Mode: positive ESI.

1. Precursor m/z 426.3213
abundant (over 30%) | 355.2630 [C24H35O2+], 373.2728 [C24H37O3+]
less abundant (5 to 30%) | 107.0853 [C8H11+], 121.1009 [C9H13+], 133.1023 [C10H13+], 135.1168 [C10H15+], 145.1019 [C11H13+], 147.1166 [C11H15+], 157.1018, 159.1172 [C12H15+], 161.1321 [C12H17+], 173.1325 [C13H17+], 177.1273, 195.1375, 199.1490 [C15H19+], 207.1373 [C13H19O2+], 211.1472 [C16H19+], 213.1651 [C16H21+], 225.1632 [C17H21+], 227.1455 [C16H19O+], 231.1745, 247.1693, 261.1861, 337.2534 [C24H33O+], 353.2483, 356.2666, 371.2596, 374.2752
Identity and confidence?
[M+NH4]+ of C24H40O5. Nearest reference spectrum cholic acid, CC(CCC(=O)O)C1CCC2C3C(O)CC4CC(O)CCC4(C)C3CC(O)C12C; the fit is partial, so an isomer is as likely. (Lipids and lipid-like molecules > Steroids and steroid derivatives). Eluted at 2.6 min.

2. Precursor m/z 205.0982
abundant (over 30%) | 115.0546 [C9H7+], 118.0654 [C8H8N+ (piece *c1c[nH]c2ccccc12)], 143.0735, 146.0604 [C9H8NO+]
less abundant (5 to 30%) | 91.0542 [C7H7+], 103.0524, 116.0613, 117.0587, 119.0676, 130.0664 [C9H8N+ indolylmethyl (quinolinium)], 132.0806 [C9H10N+ (piece *Cc1c[nH]c2ccccc12)], 140.0514, 142.0654 [C10H8N+], 144.0814 [C10H10N+], 147.0651, 159.0912 [C10H11N2+ tryptophan immonium], 170.0607 [C11H8NO+]
low abundance (up to 5%) | 85.0017, 89.0349 [C2H5N2O2+], 90.0505, 128.0535, 129.9398, 131.0715, 134.0551, 143.0246, 145.0692, 175.1036, 188.0723
Identity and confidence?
Putatively Tryptophan (C11H12N2O2, [M+H]+): NC(Cc1c[nH]c2ccccc12)C(=O)O A positional isomer or stereoisomer could give the same spectrum. Belongs to Indoles and derivatives. Eluted at 1.2 min.

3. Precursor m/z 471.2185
abundant (over 30%) | 128.0715 [C6H10NO2+], 225.1244 [C11H17N2O3+], 273.1464 [C12H21N2O5+]
less abundant (5 to 30%) | 84.0804 [C5H10N+], 110.0605 [C6H8NO+], 112.0495, 120.0872, 130.0558, 130.0875 [C6H12NO2+], 142.0874 [C7H12NO2+], 147.1128 [C6H15N2O2+], 148.1163, 150.0934, 158.0139, 175.1223 [C11H15N2+], 180.1076, 193.1335 [C11H17N2O+], 226.1274, 255.1340 [C12H19N2O4+], 261.0229 [C4H9N2O11+], 274.1486, 316.0367, 435.1977 [C18H31N2O10+], 453.2054 [C18H33N2O11+], 471.2150 [C18H35N2O12+ precursor]
low abundance (up to 5%) | 98.0932, 131.0911, 144.0699
Which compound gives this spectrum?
Composition C18H35N2O12+; not identified further. (p = 0.98). Eluted at 0.3 min.

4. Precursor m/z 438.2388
abundant (over 30%) | 147.0448 [C9H7O2+], 204.1029 [C12H14NO2+], 292.2014 [C16H26N3O2+]
less abundant (5 to 30%) | 119.0500 [C8H7O+], 148.0484, 203.1202 [C12H15N2O+], 205.1057, 206.1171, 221.1277 [C12H17N2O2+], 275.1759 [C16H23N2O2+], 276.1805, 293.2041, 438.2371 [C25H32N3O4+ precursor]
low abundance (up to 5%) | 112.1130, 120.0798, 129.1386 [C7H17N2+], 146.1667 [C7H20N3+], 155.1192, 176.1110, 218.1166, 274.1925 [C16H24N3O+], 277.1891, 294.2191, 421.2126 [C25H29N2O4+]
What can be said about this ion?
[M+H]+ of C25H31N3O4. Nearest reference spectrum Dicoumaroyl Spermidine, O=C(C=Cc1ccc(O)cc1)NCCCCNCCCNC(=O)C=Cc1ccc(O)cc1; the fit is partial, so an isomer is as likely. Eluted at 2.0 min.

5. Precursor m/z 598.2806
abundant (over 30%) | 126.0555 [C6H8NO2+], 138.0549 [C7H8NO2+], 144.0667 [C6H10NO3+], 186.0770 [C8H12NO4+], 204.0875 [C8H14NO5+], 233.1504 [C10H21N2O4+]
less abundant (5 to 30%) | 84.0446 [C4H6NO+], 96.0451 [C5H6NO+], 98.0603 [C5H8NO+], 108.0465, 139.0555, 145.0689, 168.0671 [C8H10NO3+], 187.0777, 187.1447 [C9H19N2O2+], 205.0904, 215.1393 [C10H19N2O3+], 234.1511, 366.1404 [C14H24NO10+]
low abundance (up to 5%) | 97.0252, 132.1015 [C6H14NO2+], 145.0471, 169.0703, 197.1279, 206.0950, 297.1487, 367.1431, 414.1553
What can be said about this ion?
Likely formula C24H43N3O14 ([M+H]+, ion C24H44N3O14+). Class: Organooxygen compounds. (p = 0.98). Eluted at 0.8 min.
Ranked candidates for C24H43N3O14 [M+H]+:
- 8% CCC(C)C(NC(=O)C(N)C(C)OC1OC(CO)C(O)C(OC2OC(CO)C(O)C(O)C2O)C1NC(C)=O)C(=O)O (in silico)
- 4% CC(=O)NC1C(OC(C)C(N)C(=O)NC(CC(C)C)C(=O)O)OC(CO)C(O)C1OC1OC(CO)C(O)C(O)C1O (in silico)
- 88% not listed

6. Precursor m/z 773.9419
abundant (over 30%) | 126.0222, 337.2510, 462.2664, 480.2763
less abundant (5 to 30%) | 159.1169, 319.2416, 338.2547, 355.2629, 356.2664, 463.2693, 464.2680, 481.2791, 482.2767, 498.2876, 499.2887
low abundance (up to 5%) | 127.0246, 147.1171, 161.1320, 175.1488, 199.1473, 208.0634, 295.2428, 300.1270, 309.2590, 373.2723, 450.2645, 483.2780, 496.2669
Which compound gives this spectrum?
Unassigned. Eluted at 2.1 min.

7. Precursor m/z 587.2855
abundant (over 30%) | 462.2016 [C26H28N3O5+], 463.2074, 464.2162 [C26H30N3O5+], 465.2230
less abundant (5 to 30%) | 297.1258, 299.1359 [C12H19N4O5+], 331.1696 [C23H23O2+], 333.1837, 343.1671 [C19H23N2O4+], 344.1753 [C22H22N3O+], 346.1921 [C22H24N3O+], 347.1972, 348.2072 [C22H26N3O+], 349.2139 [C19H29N2O4+], 360.2066 [C23H26N3O+], 390.1811 [C23H24N3O3+], 392.1984 [C23H26N3O3+], 403.1865 [C21H27N2O6+], 404.1962 [C24H26N3O3+], 405.2021 [C21H29N2O6+], 406.2119 [C24H28N3O3+], 419.2193 [C22H31N2O6+], 420.2214, 421.2356, 445.1965, 447.2142 [C28H31O5+], 466.2319 [C26H32N3O5+], 587.2833 [C33H39N4O6+ precursor]
What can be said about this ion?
Likely formula C33H38N4O6 ([M+H]+, ion C33H39N4O6+). Class: Tetrapyrroles and derivatives. (p = 0.96). Eluted at 2.4 min.
Ranked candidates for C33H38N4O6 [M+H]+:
- 30% C=CC1=C(C)C(Cc2[nH]c(C=c3[nH]c(=CC4=NC(=O)C(C)C4=CC)c(C)c3CCC(=O)O)c(CCC(=O)O)c2C)NC1=O
- 70% not listed

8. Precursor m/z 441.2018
abundant (over 30%) | 145.0289 [C9H5O2+], 177.0550 [C10H9O3+]
less abundant (5 to 30%) | 117.0344 [C8H5O+], 149.0614 [C9H9O2+], 178.0574, 265.1538 [C14H21N2O3+]
low abundance (up to 5%) | 146.0319, 165.0932, 179.0616, 248.1291 [C14H18NO3+], 250.1462
What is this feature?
Formula C24H28N2O6, ion [M+H]+. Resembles Diferuloyl putrescine (c1(C=CC(=O)NCCCCNC(=O)C=Cc2ccc(O)c(OC)c2)ccc(O)c(OC)c1) but not peak for peak; possibly an isomer. Eluted at 2.2 min.

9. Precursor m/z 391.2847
abundant (over 30%) | 133.1017 [C10H13+], 147.1175 [C11H15+], 159.1177 [C12H15+], 199.1487 [C15H19+], 355.2625 [C24H35O2+]
less abundant (5 to 30%) | 95.0854 [C7H11+], 105.0701 [C8H9+], 107.0851 [C8H11+], 109.1021 [C8H13+], 119.0860 [C9H11+], 121.1014 [C9H13+], 131.0861 [C10H11+], 135.1171 [C10H15+], 145.1019 [C11H13+], 149.1341 [C11H17+], 157.1017 [C12H13+], 161.1330 [C12H17+], 173.1335 [C13H17+], 177.1284 [C12H17O+], 185.1337 [C14H17+], 187.1487 [C14H19+], 195.1386 [C12H19O2+], 201.1647 [C15H21+], 213.1643 [C16H21+], 319.2404 [C24H31+], 337.2524 [C24H33O+], 356.2660, 373.2724 [C24H37O3+]
What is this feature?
Composition C24H39O4+; not identified further. Class: Steroids and steroid derivatives. (p = 1.00). Eluted at 2.5 min.

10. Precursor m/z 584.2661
abundant (over 30%) | 126.0545 [C6H8NO2+], 138.0554 [C7H8NO2+], 144.0658 [C6H10NO3+], 186.0767 [C8H12NO4+], 204.0868 [C8H14NO5+], 219.1343 [C9H19N2O4+]
less abundant (5 to 30%) | 84.0442 [C4H6NO+], 98.0602 [C5H8NO+], 118.0705, 118.0891, 145.0668, 168.0659 [C8H10NO3+], 169.0715, 173.1284 [C8H17N2O2+], 187.0784, 201.1234 [C9H17N2O3+], 205.0907, 220.1368, 366.1406 [C14H24NO10+], 558.0153
low abundance (up to 5%) | 91.0420, 96.0420, 127.0406 [C6H7O3+], 297.1472, 333.0956, 351.0064, 369.9828, 416.6833
What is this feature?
Likely formula C23H41N3O14 ([M+H]+, ion C23H42N3O14+). (p = 0.96). Eluted at 0.4 min.

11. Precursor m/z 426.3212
abundant (over 30%) | 355.2632 [C24H35O2+]
less abundant (5 to 30%) | 119.0861 [C9H11+], 133.1017 [C10H13+], 145.1015 [C11H13+], 147.1176 [C11H15+], 159.1175 [C12H15+], 161.1335 [C12H17+], 199.1491 [C15H19+], 213.1649 [C16H21+], 227.1438 [C16H19O+], 227.1810 [C17H23+], 245.1541, 247.1686, 259.1697, 337.2513 [C24H33O+], 353.2474, 356.2662, 371.2577, 373.2718, 389.2677
low abundance (up to 5%) | 107.0856 [C8H11+], 157.1020 [C12H13+], 173.1330 [C13H17+], 201.1641 [C15H21+], 207.1375, 211.1476 [C16H19+], 261.1857, 374.2742
What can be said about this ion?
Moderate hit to cholic acid, CC(CCC(=O)O)C1CCC2C3C(O)CC4CC(O)CCC4(C)C3CC(O)C12C; C24H40O5 as [M+NH4]+. The formula is firmer than the structure. Belongs to Lipids and lipid-like molecules > Steroids and steroid derivatives. Eluted at 2.6 min.

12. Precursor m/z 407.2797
abundant (over 30%) | 197.1331 [C15H17+], 213.1649 [C16H21+], 243.1384, 307.2419 [C23H31+], 335.2362 [C24H31O+], 353.2480 [C24H33O2+]
less abundant (5 to 30%) | 107.0852 [C8H11+], 109.1022, 119.0864 [C9H11+], 121.1012 [C9H13+], 145.1019 [C11H13+], 147.1179 [C11H15+], 157.1023 [C12H13+], 159.1178 [C12H15+], 171.1174 [C13H15+], 183.1178 [C14H15+], 185.1335 [C14H17+], 198.1394, 199.1489 [C15H19+], 211.1486 [C16H19+], 225.1655, 227.1453, 231.1760 [C16H23O+], 245.1519, 271.1700, 325.2525 [C23H33O+], 354.2503, 371.2564 [C24H35O3+]
What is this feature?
3-alpha-7-beta-12-keto, C24H38O5, [M+H]+, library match (level 2). SMILES CC(CCC(=O)O)C1CCC2C3C(O)CC4CC(O)CCC4(C)C3CC(=O)C12C. Belongs to Lipids and lipid-like molecules > Steroids and steroid derivatives. Eluted at 2.5 min.

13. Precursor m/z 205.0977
abundant (over 30%) | 118.0656 [C8H8N+], 130.0664 [C9H8N+], 132.0814 [C9H10N+], 143.0740, 144.0806 [C10H10N+], 146.0616 [C9H8NO+]
less abundant (5 to 30%) | 89.0363, 91.0537 [C7H7+], 92.0624, 103.0543, 110.0537, 115.0550 [C9H7+], 116.0044, 116.0590, 117.0593, 128.0461, 142.0660 [C10H8N+], 145.0561, 152.0334, 159.0089, 159.0886, 160.0744, 160.9054, 170.0614 [C11H8NO+], 173.0839, 175.0641, 190.0778, 199.9971
What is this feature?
Level 3: C11H12N2O2 | [M+H]+ | Tryptophan or isomer | NC(Cc1c[nH]c2ccccc12)C(=O)O. Eluted at 1.2 min.

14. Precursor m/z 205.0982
abundant (over 30%) | 118.0651 [C8H8N+ (piece *c1c[nH]c2ccccc12)], 132.0814 [C9H10N+ (piece *Cc1c[nH]c2ccccc12)], 143.0730, 144.0798 [C10H10N+], 146.0602 [C9H8NO+]
less abundant (5 to 30%) | 91.0547 [C7H7+], 115.0543 [C9H7+], 117.0577, 119.0682, 130.0657 [C9H8N+ indolylmethyl (quinolinium)], 132.0442, 142.0656 [C10H8N+], 147.0648, 159.0910 [C10H11N2+ tryptophan immonium], 170.0602 [C11H8NO+], 188.0716 [C11H10NO2+]
low abundance (up to 5%) | 103.0535, 105.0698, 116.0584, 128.0508, 133.0508, 145.0719, 145.0825, 160.0794, 160.0971, 171.0617, 178.0526, 189.0735
Annotation?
C11H12N2O2, seen as [M+H]+. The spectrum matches Tryptophan, NC(Cc1c[nH]c2ccccc12)C(=O)O (MSI level 2). Eluted at 1.3 min.

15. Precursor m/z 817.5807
abundant (over 30%) | 355.2632 [C24H35O2+], 373.2740 [C24H37O3+]
less abundant (5 to 30%) | 159.1172 [C12H15+], 337.2523 [C24H33O+], 353.2477 [C24H33O2+], 356.2657, 371.2567 [C24H35O3+], 374.2768, 389.2685 [C24H37O4+]
low abundance (up to 5%) | 147.1175, 161.1336 [C12H17+], 173.1325, 175.1472, 195.1388, 241.1953, 245.1534, 255.2119, 271.1685, 319.2380, 335.2402, 336.2476, 338.2549, 343.2629, 354.2505, 357.2684, 372.2615, 375.2793, 391.2834 [C24H39O4+]
Identity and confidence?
Composition C48H81O10+; not identified further. Class: Steroids and steroid derivatives. (p = 1.00). Eluted at 2.5 min.
Ranked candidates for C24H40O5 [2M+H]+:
- 30% cholic acid, CC(CCC(=O)O)C1CCC2C3C(O)CC4CC(O)CCC4(C)C3CC(O)C12C
- 70% not listed

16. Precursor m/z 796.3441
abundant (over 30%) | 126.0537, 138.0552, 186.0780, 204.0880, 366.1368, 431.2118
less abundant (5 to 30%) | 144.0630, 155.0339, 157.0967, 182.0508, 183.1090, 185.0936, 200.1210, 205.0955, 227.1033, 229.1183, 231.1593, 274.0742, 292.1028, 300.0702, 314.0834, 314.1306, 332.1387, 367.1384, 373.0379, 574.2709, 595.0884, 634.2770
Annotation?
No confident match or formula. Eluted at 1.3 min.

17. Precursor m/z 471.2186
abundant (over 30%) | 128.0703 [C6H10NO2+], 225.1235 [C11H17N2O3+], 273.1461 [C12H21N2O5+]
less abundant (5 to 30%) | 111.0463, 130.0857 [C6H12NO2+], 138.0547 [C7H8NO2+], 142.0881 [C7H12NO2+], 146.0954, 147.0827, 147.1127 [C6H15N2O2+], 148.1149, 175.1230 [C11H15N2+], 176.1070 [C11H14NO+], 186.0781 [C8H12NO4+], 194.1194 [C11H16NO2+], 226.1270, 230.1391 [C11H20NO4+], 249.0534, 255.1083 [C9H19O8+], 255.1370, 256.0407, 274.1506, 291.1514, 342.0595, 387.0832, 435.1964 [C18H31N2O10+], 453.2124 [C18H33N2O11+], 471.2185 [C18H35N2O12+ precursor]
Which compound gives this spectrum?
Composition C18H35N2O12+; not identified further. (p = 0.98). Eluted at 0.3 min.

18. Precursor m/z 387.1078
abundant (over 30%) | 119.0476, 130.0415, 131.0491 [C9H7O+], 145.0645 [C10H9O+], 147.0455 [C9H7O2+], 148.0143, 150.0672, 161.0592 [C10H9O2+], 162.0678, 163.0399 [C9H7O3+], 179.0354 [C9H7O4+], 207.0298 [C10H7O5+], 209.0456 [C10H9O5+], 337.0703 [C19H13O6+]
less abundant (5 to 30%) | 103.0542 [C8H7+], 120.0788, 137.0591 [C8H9O2+], 161.0223, 165.0190, 169.1032, 191.0349, 208.0351, 233.0423, 263.0564 [C13H11O6+], 277.0504 [C17H9O4+], 309.0792 [C18H13O5+], 369.0969 [C20H17O7+], 387.1031
Which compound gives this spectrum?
[M+H]+ of C20H18O8. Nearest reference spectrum Cleomiscosin A, COc1cc(C2Oc3c(OC)cc4ccc(=O)oc4c3OC2CO)ccc1O; the fit is partial, so an isomer is as likely. Eluted at 2.3 min.

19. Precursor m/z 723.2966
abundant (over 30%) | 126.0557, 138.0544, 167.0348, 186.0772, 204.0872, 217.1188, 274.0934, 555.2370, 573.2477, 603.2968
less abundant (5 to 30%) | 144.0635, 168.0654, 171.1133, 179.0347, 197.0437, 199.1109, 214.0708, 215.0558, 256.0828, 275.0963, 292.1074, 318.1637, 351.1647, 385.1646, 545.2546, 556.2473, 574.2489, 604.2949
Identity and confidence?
No annotation. Eluted at 0.9 min.

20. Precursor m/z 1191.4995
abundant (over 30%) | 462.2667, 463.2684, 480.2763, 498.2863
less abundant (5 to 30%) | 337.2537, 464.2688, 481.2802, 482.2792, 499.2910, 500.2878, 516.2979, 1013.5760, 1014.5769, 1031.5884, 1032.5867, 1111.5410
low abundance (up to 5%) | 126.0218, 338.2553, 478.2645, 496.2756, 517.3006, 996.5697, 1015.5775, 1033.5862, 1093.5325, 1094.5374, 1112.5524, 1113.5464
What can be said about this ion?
Unknown. Eluted at 2.1 min.

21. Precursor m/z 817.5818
abundant (over 30%) | 355.2645 [C24H35O2+], 373.2746 [C24H37O3+]
less abundant (5 to 30%) | 159.1181 [C12H15+], 337.2534 [C24H33O+], 353.2480 [C24H33O2+], 356.2671, 371.2583 [C24H35O3+], 374.2775, 391.2842 [C24H39O4+]
low abundance (up to 5%) | 161.1333, 173.1336, 319.2427, 338.2567, 343.2632, 354.2516, 357.2692, 375.2800, 389.2690 [C24H37O4+], 392.2870
What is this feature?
Composition C48H81O10+; not identified further. Class: Steroids and steroid derivatives. (p = 1.00). Eluted at 2.5 min.
Ranked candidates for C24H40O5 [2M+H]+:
- 30% cholic acid, CC(CCC(=O)O)C1CCC2C3C(O)CC4CC(O)CCC4(C)C3CC(O)C12C
- 70% not listed

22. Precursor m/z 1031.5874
abundant (over 30%) | 462.2668, 480.2769, 481.2799
less abundant (5 to 30%) | 126.0224 [C2H8NO3S+], 337.2521, 355.2636 [C24H35O2+], 463.2696, 478.2607, 482.2775, 496.2713, 498.2850
low abundance (up to 5%) | 338.2556, 353.2476, 356.2637, 450.2672, 464.2673, 479.2646, 497.2746, 499.2892, 514.2795, 516.2953, 1031.5858 [C52H91N2O14S2+ precursor]
Identity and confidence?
Composition C52H91N2O14S2+; not identified further. Class: Steroids and steroid derivatives. (p = 1.00). Eluted at 2.2 min.
Ranked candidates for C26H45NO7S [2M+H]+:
- 30% taurohyocholic acid, CC(CCC(=O)NCCS(=O)(=O)O)C1CCC2C3C(O)C(O)C4CC(O)CCC4(C)C3CCC12C
- 70% not listed

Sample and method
Sample origin: Mus musculus
MS platform: impact
Material: feces
Genotype: ApoE knockout
Data set: ApoE-Knockout Mice Hypoxia Antibiotics
